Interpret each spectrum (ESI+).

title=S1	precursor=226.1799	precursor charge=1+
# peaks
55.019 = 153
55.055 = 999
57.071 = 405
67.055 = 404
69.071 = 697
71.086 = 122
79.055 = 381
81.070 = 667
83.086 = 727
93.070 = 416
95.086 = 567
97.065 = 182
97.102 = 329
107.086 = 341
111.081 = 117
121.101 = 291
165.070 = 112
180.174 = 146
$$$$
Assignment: The ion is C13H24NO2+. Estimated probability 1.00. RT 6.6 min. CE 55.

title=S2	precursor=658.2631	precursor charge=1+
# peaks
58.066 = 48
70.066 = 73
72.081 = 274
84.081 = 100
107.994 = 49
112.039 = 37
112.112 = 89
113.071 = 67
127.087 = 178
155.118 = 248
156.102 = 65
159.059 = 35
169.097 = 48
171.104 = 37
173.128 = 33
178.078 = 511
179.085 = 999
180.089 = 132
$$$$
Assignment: Formula C30H35F3N9O3P ([M+H]+), rings plus double bonds: 17. No structure assigned. RT 6.8 min. CE 55.

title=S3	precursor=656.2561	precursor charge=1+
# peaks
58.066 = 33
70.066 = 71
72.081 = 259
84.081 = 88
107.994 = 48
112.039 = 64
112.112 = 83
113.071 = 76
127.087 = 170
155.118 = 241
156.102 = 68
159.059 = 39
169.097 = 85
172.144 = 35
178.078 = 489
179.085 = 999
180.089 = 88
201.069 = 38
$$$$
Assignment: Ion C31H37F2N7O5P+; neutral C31H36F2N7O5P, RDBE 17; structure open. RT 6.8 min. CE 55.

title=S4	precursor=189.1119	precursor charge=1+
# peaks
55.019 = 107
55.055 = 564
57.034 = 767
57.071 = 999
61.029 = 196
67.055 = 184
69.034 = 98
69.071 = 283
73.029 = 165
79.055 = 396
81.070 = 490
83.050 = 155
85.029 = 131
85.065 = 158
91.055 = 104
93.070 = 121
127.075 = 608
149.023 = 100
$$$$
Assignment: The ion is C9H17O4+. Estimated probability 0.99. RT 7.0 min. CE 55.

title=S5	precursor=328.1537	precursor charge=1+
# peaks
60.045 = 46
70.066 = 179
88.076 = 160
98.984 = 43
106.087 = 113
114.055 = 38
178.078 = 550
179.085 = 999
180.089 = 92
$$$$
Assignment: Ion C19H22NO4+, likely [M+H]+ of C19H21NO4; structure open. Class: Fluorenes. Estimated probability 0.98. RT 7.0 min. CE 55.
Ranked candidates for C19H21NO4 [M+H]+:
CC(O)C(CO)NC(=O)OCC1c2ccccc2-c2ccccc21 45%
9H-fluoren-9-ylmethyl N,N-bis(2-hydroxyethyl)carbamate, O=C(OCC1c2ccccc2-c2ccccc21)N(CCO)CCO 21%
other 34%

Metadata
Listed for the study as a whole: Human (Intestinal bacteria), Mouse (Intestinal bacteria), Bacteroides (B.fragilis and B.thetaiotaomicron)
Instrument: Thermo Q-Exactive HF
Material: microbial cells
Time: 24 h
Method: Fmoc-derivatization-LC-HRMS
Treatment: 13C-labelled inulin tracer
This injection: sample source: Human feces
Title: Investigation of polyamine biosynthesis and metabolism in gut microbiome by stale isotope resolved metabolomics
